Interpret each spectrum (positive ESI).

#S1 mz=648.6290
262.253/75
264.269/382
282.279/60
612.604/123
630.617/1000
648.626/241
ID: ceramide; Cer 18:1;O2/24:1; C42H81NO3; [M+H]+. It comes off at 8.6 min.
Assigned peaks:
  262.253 C18H32N+
  264.269 C18H34N+
  282.279 C18H36NO+
  630.617 C42H80NO2+ (loss of H2O)
  648.626 C42H82NO3+ precursor

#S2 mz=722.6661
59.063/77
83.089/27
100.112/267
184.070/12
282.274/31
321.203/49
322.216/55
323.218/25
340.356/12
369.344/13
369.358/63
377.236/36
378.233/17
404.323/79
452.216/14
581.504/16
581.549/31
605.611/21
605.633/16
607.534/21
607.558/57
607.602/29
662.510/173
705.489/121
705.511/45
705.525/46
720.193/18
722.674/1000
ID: Unassigned. It comes off at 8.7 min.

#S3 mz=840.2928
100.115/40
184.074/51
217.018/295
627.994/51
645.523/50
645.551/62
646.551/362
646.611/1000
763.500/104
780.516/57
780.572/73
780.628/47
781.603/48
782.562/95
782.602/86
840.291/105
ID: Unknown. It comes off at 8.7 min.

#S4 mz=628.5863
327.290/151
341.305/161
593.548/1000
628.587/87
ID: Likely formula C38H74O5 ([M+NH4]+, ion C38H78NO5+). Likely class: Glycerolipids. (p = 0.99). It comes off at 8.7 min.
Assigned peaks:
  327.290 C20H39O3+
  341.305 C21H41O3+
  593.548 C38H73O4+ (loss of H2O + NH3)
  628.587 C38H78NO5+ precursor

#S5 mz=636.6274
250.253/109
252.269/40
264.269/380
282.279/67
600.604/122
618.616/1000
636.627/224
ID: Lipid: Cer 18:1;O2/23:0 (C41H81NO3, [M+H]+). Double-bond positions are not determined. It comes off at 8.8 min.
Assigned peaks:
  250.253 C17H32N+
  252.269 C17H34N+
  264.269 C18H34N+
  282.279 C18H36NO+
  618.616 C41H80NO2+ (loss of H2O)
  636.627 C41H82NO3+ precursor

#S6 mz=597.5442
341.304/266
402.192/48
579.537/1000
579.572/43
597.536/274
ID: Likely formula C37H72O5 ([M+H]+, ion C37H73O5+). Likely class: Glycerolipids. (p = 0.98). It comes off at 8.8 min.
Assigned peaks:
  341.304 C21H41O3+
  579.537 C37H71O4+ (loss of H2O)

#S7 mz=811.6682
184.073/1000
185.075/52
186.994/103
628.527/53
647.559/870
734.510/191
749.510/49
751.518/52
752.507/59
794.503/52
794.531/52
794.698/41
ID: [M+H]+ of SM 42:3;O2, C47H91N2O6P (rule-based lipid annotation). Only the total of carbons and double bonds is known. It comes off at 8.8 min.
Assigned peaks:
  184.073 C5H15NO4P+

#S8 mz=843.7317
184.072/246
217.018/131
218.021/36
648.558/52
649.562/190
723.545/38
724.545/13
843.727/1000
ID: Level 3: SM 44:1;O2 | C49H99N2O6P | [M+H]+. Only the total of carbons and double bonds is known. It comes off at 8.9 min.
Assigned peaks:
  184.072 C5H15NO4P+
  649.562 C36H78N2O5P+
  843.727 C49H100N2O6P+ precursor

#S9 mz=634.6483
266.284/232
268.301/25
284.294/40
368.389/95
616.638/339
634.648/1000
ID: Composition C42H84NO2+; not identified further. (p = 1.00). It comes off at 9.0 min.
Assigned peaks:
  266.284 C18H36N+
  268.301 C18H38N+
  284.294 C18H38NO+
  368.389 C24H50NO+
  616.638 C42H82NO+ (loss of H2O)
  634.648 C42H84NO2+ precursor

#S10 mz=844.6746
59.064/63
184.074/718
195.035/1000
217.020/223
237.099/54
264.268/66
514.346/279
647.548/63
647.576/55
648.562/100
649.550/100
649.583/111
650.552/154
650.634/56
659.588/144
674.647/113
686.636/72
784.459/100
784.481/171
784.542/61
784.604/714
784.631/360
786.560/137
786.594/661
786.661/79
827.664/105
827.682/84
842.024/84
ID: Level 3: PC 40:1 | C48H94NO8P | [M+H]+. It comes off at 9.1 min.
Assigned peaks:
  184.074 C5H15NO4P+
  264.268 C18H34N+
  514.346 C28H51O6P+•
  648.562 C41H77O3P+•
  650.552 C36H77NO6P+
  659.588 C42H77NO4+•
  674.647 C44H84NO3+
  784.604 C45H85O8P+•

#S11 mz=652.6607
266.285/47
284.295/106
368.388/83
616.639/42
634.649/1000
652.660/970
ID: C42H85NO3, seen as [M+H]+: Cer 42:0;O2. Only the total of carbons and double bonds is known. Belongs to ceramide. It comes off at 9.1 min.
Assigned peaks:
  266.285 C18H36N+
  284.295 C18H38NO+
  368.388 C24H50NO+
  616.639 C42H82NO+ (loss of 2 H2O)
  634.649 C42H84NO2+ (loss of H2O)
  652.660 C42H86NO3+ precursor

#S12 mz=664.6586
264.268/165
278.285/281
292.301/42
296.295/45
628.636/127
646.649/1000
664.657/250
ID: Likely formula C43H85NO3 ([M+H]+, ion C43H86NO3+). Likely class: Sphingolipids. (p = 0.99). It comes off at 9.1 min.
Assigned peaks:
  264.268 C18H34N+
  278.285 C19H36N+
  292.301 C20H38N+
  296.295 C19H38NO+
  628.636 C43H82NO+ (loss of 2 H2O)
  646.649 C43H84NO2+ (loss of H2O)
  664.657 C43H86NO3+ precursor

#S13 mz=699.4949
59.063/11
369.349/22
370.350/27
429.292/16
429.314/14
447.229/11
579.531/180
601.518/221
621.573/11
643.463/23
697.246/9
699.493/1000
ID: Likely formula C37H73O8P ([M+Na]+, ion C37H73NaO8P+). Likely class: Glycerophospholipids. (p = 0.95). It comes off at 9.1 min.
Assigned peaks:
  579.531 C35H72NaO4+
  601.518 C37H70NaO4+ (loss of H3PO4)
  699.493 C37H73NaO8P+ precursor

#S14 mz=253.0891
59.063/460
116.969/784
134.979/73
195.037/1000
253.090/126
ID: Unassigned. It comes off at 9.3 min.

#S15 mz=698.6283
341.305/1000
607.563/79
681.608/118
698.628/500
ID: Composition C42H84NO6+; not identified further. Likely class: Glycerolipids. (p = 0.95). It comes off at 9.4 min.
Assigned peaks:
  341.305 C21H41O3+
  607.563 C39H75O4+ (loss of C3H9NO2)
  681.608 C42H81O6+ (loss of NH3)
  698.628 C42H84NO6+ precursor

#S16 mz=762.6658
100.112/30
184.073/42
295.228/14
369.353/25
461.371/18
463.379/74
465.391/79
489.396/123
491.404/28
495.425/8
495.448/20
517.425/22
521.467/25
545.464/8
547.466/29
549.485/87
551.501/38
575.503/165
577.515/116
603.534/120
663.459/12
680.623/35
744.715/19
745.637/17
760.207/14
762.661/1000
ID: Composition C47H88NO6+; not identified further. Likely class: Glycerolipids. (p = 0.99). It comes off at 9.5 min.
Assigned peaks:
  184.073 C9H12O4+•
  295.228 C18H31O3+
  369.353 C27H45+
  463.379 C29H51O4+
  489.396 C31H53O4+
  517.425 C33H57O4+
  575.503 C37H67O4+
  603.534 C39H71O4+
  680.623 C42H82NO5+ (loss of C5H6O)
  745.637 C47H85O6+ (loss of NH3)
  762.661 C47H88NO6+ precursor

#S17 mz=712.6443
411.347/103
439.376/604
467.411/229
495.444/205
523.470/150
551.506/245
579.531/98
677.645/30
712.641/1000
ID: Lipid: TG 40:0 (C43H82O6, [M+NH4]+). Sum composition; the individual chains are not resolved. It comes off at 9.6 min.
Assigned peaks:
  411.347 C25H47O4+
  439.376 C27H51O4+
  467.411 C29H55O4+
  495.444 C31H59O4+
  523.470 C33H63O4+
  551.506 C35H67O4+
  712.641 C43H86NO6+ precursor

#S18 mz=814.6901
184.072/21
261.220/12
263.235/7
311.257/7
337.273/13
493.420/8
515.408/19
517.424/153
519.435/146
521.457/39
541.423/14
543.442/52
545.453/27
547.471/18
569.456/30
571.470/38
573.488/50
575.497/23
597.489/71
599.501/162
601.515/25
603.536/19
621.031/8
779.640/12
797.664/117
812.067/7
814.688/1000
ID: [M+NH4]+ of TG 48:5, C51H88O6 (rule-based lipid annotation). It comes off at 9.6 min.
Assigned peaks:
  261.220 C18H29O+
  311.257 C19H35O3+
  337.273 C21H37O3+
  515.408 C33H55O4+
  517.424 C33H57O4+
  521.457 C33H61O4+
  541.423 C35H57O4+
  543.442 C35H59O4+
  547.471 C35H63O4+
  569.456 C37H61O4+
  571.470 C37H63O4+
  573.488 C37H65O4+
  597.489 C39H65O4+
  599.501 C39H67O4+
  603.536 C39H71O4+
  797.664 C51H89O6+ (loss of NH3)
  814.688 C51H92NO6+ precursor

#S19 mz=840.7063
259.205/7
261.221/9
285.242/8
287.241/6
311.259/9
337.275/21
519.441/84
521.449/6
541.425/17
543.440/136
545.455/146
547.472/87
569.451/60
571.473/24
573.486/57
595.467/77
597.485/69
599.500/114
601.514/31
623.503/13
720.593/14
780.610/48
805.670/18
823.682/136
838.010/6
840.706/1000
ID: [M+NH4]+ of TG 50:6, C53H90O6 (rule-based lipid annotation). Sum composition; the individual chains are not resolved. It comes off at 9.7 min.
Assigned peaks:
  259.205 C18H27O+
  261.221 C18H29O+
  285.242 C17H33O3+
  311.259 C19H35O3+
  337.275 C21H37O3+
  519.441 C33H59O4+
  541.425 C35H57O4+
  543.440 C35H59O4+
  545.455 C35H61O4+
  547.472 C35H63O4+
  571.473 C37H63O4+
  573.486 C37H65O4+
  623.503 C41H67O4+
  805.670 C53H89O5+ (loss of H2O + NH3)
  823.682 C53H91O6+ (loss of NH3)
  840.706 C53H94NO6+ precursor

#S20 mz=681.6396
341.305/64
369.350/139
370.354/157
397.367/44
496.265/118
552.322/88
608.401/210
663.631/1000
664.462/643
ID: Ion formula probably C43H85O5+. It comes off at 9.7 min.
Assigned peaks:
  341.305 C21H41O3+
  369.350 C27H45+
  397.367 C25H49O3+
  663.631 C43H83O4+ (loss of H2O)

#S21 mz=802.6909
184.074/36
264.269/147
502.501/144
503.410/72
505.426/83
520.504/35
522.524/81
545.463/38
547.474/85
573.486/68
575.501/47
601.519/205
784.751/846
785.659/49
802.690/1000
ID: Lipid: TG 47:4 (C50H88O6, [M+NH4]+). It comes off at 9.7 min.
Assigned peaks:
  264.269 C18H34N+
  502.501 C34H64NO+
  503.410 C32H55O4+
  505.426 C32H57O4+
  522.524 C34H68NO2+
  547.474 C35H63O4+
  573.486 C37H65O4+
  575.501 C37H67O4+
  601.519 C39H69O4+
  802.690 C50H92NO6+ precursor

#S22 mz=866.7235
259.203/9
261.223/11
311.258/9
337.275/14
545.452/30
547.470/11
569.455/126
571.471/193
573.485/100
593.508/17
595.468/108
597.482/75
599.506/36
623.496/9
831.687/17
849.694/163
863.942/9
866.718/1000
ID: [M+NH4]+ of TG 52:7, C55H92O6 (rule-based lipid annotation). Only the total of carbons and double bonds is known. It comes off at 9.7 min.
Assigned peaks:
  261.223 C18H29O+
  311.258 C19H35O3+
  337.275 C21H37O3+
  547.470 C35H63O4+
  569.455 C37H61O4+
  571.471 C37H63O4+
  573.485 C37H65O4+
  599.506 C39H67O4+
  831.687 C55H91O5+ (loss of H2O + NH3)
  849.694 C55H93O6+ (loss of NH3)
  866.718 C55H96NO6+ precursor

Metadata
Organism: Homo sapiens
This injection: clinical group: bipolar disorder (type I); material: fasted plasma; method: positive mode QTOF
Dataset: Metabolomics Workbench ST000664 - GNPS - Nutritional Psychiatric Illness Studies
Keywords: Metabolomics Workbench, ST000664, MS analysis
